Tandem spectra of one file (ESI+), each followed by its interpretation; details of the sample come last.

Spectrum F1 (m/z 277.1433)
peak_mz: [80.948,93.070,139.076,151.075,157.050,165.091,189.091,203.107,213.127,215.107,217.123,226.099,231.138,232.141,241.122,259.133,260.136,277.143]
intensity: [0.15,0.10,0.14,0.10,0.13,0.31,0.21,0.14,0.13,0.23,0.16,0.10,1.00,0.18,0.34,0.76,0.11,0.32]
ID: Ion C16H21O4+, likely [M+H]+ of C16H20O4; structure open. Retention time: 224 s.
Possible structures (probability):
  CC1=C(C)C(=O)C(CCC2(C)CCC(=O)O2)=C(C)C1=O as [M+H]+: 21%
  CC(=CCC1=C(C)C(=O)C(C)=C(C)C1=O)CCC(=O)O as [M+H]+: 16%
  Tocopheronic acid, CC1=C(C)C(=O)C(CCC(C)(O)CCC(=O)O)=C(C)C1=O as [M+H-H2O]+: 7%
  other: 56%

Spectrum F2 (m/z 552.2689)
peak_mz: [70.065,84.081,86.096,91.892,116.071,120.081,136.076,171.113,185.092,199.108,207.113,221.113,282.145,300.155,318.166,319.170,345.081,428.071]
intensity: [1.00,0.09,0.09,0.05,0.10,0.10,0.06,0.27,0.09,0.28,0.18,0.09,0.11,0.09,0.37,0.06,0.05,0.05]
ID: Ion C25H38N5O9+, likely [M+H]+ of C25H37N5O9; structure open. Retention time: 143 s.
Possible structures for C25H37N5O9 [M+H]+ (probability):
  CC(O)C(NC(=O)C(NC(=O)C1CCCN1C(=O)C(Cc1ccccc1)NC(=O)C(N)CO)C(C)O)C(=O)O (in silico): 20%
  other: 80%

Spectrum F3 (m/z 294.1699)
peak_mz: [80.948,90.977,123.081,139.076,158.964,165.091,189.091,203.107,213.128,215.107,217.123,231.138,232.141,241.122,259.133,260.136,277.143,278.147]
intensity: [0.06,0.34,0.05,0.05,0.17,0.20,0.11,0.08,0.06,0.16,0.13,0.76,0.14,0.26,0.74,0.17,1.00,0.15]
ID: Ion C16H24NO4+, likely [M+NH4]+ of C16H20O4; structure open. Retention time: 270 s.
Possible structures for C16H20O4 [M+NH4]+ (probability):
  CC1=C(C)C(=O)C(CCC2(C)CCC(=O)O2)=C(C)C1=O: 24%
  CC(=CCC1=C(C)C(=O)C(C)=C(C)C1=O)CCC(=O)O: 16%
  other: 60%

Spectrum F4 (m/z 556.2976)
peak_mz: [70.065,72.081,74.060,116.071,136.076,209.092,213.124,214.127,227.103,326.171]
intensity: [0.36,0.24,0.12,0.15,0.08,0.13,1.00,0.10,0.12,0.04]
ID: Ion C25H42N5O9+, likely [M+H]+ of C25H41N5O9; structure open. Class: Polypeptides. Retention time: 134 s.
Possible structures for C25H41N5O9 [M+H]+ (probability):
  CC(=O)NC(C(=O)NC(C(=O)NC(C(=O)N1CCCC1C(=O)N1CCCC1C(=O)O)C(C)C)C(C)O)C(C)O (in silico): 20%
  other: 80%

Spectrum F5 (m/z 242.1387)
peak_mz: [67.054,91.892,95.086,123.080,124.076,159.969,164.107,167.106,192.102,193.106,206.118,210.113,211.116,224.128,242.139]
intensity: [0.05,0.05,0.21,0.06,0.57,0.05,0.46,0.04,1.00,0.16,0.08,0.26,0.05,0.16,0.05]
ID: Ion C12H20NO4+, likely [M+H]+ of C12H19NO4; structure open. Retention time: 181 s.

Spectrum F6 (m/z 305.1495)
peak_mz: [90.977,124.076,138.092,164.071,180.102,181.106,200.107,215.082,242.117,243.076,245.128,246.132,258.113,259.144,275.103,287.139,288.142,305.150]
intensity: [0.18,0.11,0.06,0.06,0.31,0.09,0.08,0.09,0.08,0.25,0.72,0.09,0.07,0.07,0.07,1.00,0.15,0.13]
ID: Ion C16H21N2O4+, likely [M+H]+ of C16H20N2O4; structure open. Retention time: 186 s.
Possible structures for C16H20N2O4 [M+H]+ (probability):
  CCC1=C(C=C2NC(=O)C(CCC(=O)O)=C2C)NC(=O)C1C: 8%
  CCC1C(=O)NC(C=C2NC(=O)C(CCC(=O)O)=C2C)=C1C: 8%
  other: 84%

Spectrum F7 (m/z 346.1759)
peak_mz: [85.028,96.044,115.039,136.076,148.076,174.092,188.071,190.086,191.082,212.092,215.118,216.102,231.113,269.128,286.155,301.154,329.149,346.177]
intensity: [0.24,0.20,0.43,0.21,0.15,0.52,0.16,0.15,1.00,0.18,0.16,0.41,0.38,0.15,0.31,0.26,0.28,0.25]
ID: Ion C18H24N3O4+, likely [M+H]+ of C18H23N3O4; structure open. Retention time: 215 s.

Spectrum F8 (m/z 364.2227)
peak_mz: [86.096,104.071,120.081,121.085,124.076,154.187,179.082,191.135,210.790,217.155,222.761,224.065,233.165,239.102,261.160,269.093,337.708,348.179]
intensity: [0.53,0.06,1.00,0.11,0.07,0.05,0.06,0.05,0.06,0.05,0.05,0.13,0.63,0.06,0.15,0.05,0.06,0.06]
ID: Ion C19H30N3O4+, likely [M+H]+ of C19H29N3O4; structure open. Retention time: 172 s.

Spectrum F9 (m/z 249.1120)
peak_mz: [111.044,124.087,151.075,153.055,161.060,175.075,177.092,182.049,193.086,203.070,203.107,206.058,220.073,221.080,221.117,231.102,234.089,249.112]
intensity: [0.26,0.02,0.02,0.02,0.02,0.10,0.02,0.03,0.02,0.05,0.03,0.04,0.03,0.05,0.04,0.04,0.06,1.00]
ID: Ion C14H17O4+, likely [M+H]+ of C14H16O4; structure open. Retention time: 228 s.

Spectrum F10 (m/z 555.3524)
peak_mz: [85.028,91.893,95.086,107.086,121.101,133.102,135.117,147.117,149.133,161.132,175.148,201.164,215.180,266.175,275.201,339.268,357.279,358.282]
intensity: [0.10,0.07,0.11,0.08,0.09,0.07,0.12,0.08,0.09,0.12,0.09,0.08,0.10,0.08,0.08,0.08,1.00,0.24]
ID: Ion C30H51O9+, likely [M+H]+ of C30H50O9; structure open. Retention time: 256 s.
Possible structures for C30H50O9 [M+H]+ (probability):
  CC(CCC(=O)O)C1CCC2C3CC(OC4OC(CO)C(O)C(O)C4O)C4CC(O)CCC4(C)C3CCC12C: 10%
  CC(CCC(=O)O)C1CCC2C3CCC4CC(OC5OC(CO)C(O)C(O)C5O)CCC4(C)C3CC(O)C12C: 5%
  other: 85%

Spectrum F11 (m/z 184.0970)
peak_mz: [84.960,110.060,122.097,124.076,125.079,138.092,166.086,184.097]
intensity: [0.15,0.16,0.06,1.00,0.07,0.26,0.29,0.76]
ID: Ion C9H14NO3+, likely [M+H]+ of C9H13NO3; structure open. Retention time: 147 s.
Possible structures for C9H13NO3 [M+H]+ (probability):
  CC1(C)OC(=O)C2C(=O)NCCC21: 7%
  O=C(O)CC12CCCN1C(=O)CC2 (in silico): 4%
  other: 89%

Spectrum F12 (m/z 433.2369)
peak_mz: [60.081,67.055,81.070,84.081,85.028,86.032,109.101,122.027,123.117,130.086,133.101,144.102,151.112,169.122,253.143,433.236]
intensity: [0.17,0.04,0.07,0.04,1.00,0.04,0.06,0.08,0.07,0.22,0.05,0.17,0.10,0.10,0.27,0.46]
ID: Ion C20H37N2O6S+, likely [M+H]+ of C20H36N2O6S; structure open. Retention time: 168 s.
Possible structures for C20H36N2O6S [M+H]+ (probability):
  CCCCCC=CC(CC(=O)OC(CC(=O)[O-])C[N+](C)(C)C)SCC(N)C(=O)O (in silico): 14%
  CCCCCC=CC(CC(=O)OC(CCC(=O)[O-])[N+](C)(C)C)SCC(N)C(=O)O (in silico): 3%
  other: 83%

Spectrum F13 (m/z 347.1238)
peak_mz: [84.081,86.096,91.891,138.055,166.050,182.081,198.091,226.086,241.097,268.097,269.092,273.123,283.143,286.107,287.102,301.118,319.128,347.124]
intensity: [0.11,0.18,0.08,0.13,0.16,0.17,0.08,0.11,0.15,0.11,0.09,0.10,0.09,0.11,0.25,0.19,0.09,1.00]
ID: Ion C17H19N2O6+, likely [M+H]+ of C17H18N2O6; structure open. Retention time: 156 s.

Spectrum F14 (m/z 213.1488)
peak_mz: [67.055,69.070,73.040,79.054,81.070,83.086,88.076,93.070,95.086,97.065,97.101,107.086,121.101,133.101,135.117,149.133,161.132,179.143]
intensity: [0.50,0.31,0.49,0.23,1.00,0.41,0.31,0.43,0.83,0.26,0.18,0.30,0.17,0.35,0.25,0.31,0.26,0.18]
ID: The ion is C12H21O3+. Retention time: 232 s.

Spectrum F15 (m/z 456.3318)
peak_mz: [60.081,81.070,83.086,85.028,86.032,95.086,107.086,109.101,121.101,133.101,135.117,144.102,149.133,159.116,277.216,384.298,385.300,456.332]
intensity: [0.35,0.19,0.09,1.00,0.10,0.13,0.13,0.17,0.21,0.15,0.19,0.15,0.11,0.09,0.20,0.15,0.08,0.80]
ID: [M+H]+ of CAR 18:2;O2, C25H45NO6 (rule-based lipid annotation). The places of the oxygens and of any double bond are not determined. Retention time: 264 s.

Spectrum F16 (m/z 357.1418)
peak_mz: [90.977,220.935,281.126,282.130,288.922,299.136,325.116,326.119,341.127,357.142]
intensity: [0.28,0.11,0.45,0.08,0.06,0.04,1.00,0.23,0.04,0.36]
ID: Ion C17H22N2NaO5+, likely [M+Na]+ of C17H22N2O5; structure open. This ion alone may not settle the call. Retention time: 195 s.

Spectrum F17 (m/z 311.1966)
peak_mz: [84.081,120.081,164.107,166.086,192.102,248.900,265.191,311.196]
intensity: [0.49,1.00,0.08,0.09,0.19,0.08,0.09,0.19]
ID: Ion C16H27N2O4+, likely [M+H]+ of C16H26N2O4; structure open. Retention time: 166 s.

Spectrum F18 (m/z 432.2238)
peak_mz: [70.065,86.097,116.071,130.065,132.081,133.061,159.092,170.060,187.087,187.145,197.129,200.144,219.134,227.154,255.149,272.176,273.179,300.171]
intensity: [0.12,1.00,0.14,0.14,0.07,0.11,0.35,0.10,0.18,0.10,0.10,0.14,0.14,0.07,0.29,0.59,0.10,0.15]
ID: Ion C21H30N5O5+, likely [M+H]+ of C21H29N5O5; structure open. Class: Polypeptides. Retention time: 140 s.

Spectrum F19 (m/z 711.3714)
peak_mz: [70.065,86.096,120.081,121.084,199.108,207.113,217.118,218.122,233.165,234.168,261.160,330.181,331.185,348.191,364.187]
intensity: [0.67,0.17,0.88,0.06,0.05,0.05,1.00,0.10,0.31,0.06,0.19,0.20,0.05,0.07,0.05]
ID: The ion is C36H51N6O9+. Retention time: 189 s.

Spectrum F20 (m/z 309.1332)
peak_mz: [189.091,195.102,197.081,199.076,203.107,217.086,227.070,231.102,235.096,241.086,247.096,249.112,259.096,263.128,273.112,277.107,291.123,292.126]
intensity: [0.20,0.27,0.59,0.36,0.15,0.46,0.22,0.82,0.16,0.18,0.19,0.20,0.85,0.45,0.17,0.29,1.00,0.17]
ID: Ion C16H21O6+, likely [M+H]+ of C16H20O6; structure open. Class: Prenol lipids. Retention time: 240 s.
Possible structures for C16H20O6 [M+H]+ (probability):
  COC1=C(OC)C(=O)C(CCC2(C)CCC(=O)O2)=C(C)C1=O: 30%
  COC1=C(OC)C(=O)C(CC=C(C)CCC(=O)O)=C(C)C1=O: 17%
  COCC12C(=O)C(OC)=CC(=O)C1CC=C(C)C2CC(=O)O: 9%
  C=CCC1=C(C(C)(C)CC(=O)O)C(=O)C(OC)=C(OC)C1=O: 4%
  other: 40%

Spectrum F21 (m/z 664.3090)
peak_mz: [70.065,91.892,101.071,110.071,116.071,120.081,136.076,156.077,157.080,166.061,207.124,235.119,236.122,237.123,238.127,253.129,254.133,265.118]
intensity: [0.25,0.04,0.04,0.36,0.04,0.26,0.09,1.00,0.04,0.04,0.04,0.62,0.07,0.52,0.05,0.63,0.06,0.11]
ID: The ion is C33H42N7O8+. Class: Polypeptides. Retention time: 140 s.

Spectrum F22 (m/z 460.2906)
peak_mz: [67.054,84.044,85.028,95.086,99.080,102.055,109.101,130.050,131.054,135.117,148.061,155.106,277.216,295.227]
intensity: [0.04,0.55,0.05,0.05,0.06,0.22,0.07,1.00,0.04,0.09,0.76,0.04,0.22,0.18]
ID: Ion C23H42NO8+, likely [M+H]+ of C23H41NO8; structure open. Retention time: 211 s.

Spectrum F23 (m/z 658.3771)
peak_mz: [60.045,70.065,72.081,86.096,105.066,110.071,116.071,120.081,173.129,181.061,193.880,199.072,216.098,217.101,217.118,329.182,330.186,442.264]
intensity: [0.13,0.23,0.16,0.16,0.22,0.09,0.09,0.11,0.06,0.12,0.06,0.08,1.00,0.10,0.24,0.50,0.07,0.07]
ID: Ion C29H52N7O10+, likely [M+H]+ of C29H51N7O10; structure open. Retention time: 155 s.

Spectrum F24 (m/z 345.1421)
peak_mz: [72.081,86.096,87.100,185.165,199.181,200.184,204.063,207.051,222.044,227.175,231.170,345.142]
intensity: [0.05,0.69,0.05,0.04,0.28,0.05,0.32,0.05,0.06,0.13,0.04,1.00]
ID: The ion is C16H22N2NaO5+. This ion alone may not settle the call. Retention time: 162 s.

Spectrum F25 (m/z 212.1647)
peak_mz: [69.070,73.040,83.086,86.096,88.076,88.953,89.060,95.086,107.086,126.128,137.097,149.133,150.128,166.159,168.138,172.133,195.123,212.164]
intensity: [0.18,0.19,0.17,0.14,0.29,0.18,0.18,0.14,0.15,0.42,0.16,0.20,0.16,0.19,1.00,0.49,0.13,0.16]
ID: The ion is C12H22NO2+. Retention time: 213 s.

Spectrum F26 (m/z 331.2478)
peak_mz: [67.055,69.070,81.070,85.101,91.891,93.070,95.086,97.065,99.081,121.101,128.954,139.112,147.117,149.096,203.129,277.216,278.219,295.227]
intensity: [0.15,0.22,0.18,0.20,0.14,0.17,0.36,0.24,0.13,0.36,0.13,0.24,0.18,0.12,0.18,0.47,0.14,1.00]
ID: Ion C18H35O5+, likely [M+H]+ of C18H34O5; structure open. Retention time: 246 s.

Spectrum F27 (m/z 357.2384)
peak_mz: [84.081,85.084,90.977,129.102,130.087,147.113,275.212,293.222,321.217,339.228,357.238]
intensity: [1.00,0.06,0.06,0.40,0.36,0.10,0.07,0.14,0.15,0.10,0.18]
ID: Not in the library, but it fragments like FA 10:1 amide of lysine offset by +58.0055 = +C2H2O2. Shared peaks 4, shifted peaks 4. Formula C18H32N2O5, [M+H]+. The link is tentative. Retention time: 211 s.

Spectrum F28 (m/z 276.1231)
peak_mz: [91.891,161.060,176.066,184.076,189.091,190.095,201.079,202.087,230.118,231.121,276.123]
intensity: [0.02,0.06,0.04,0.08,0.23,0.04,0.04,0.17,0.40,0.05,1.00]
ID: Ion C15H18NO4+, likely [M+H]+ of C15H17NO4; structure open. Retention time: 143 s.

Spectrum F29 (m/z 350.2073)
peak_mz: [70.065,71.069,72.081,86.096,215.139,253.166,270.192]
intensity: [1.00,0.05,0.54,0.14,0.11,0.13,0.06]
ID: Ion C18H28N3O4+, likely [M+H]+ of C18H27N3O4; structure open. Retention time: 146 s.

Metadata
Species: Homo sapiens
Acquired on: Q Exactive
Preparation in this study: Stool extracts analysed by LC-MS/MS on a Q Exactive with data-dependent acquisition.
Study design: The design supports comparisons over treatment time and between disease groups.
Sample metadata: time: week 4; clinical group: inflammatory bowel disease; material: feces
Dataset: Untargeted Metabolomics Samples UCSD
Keywords: untargeted metabolomics, LCMS
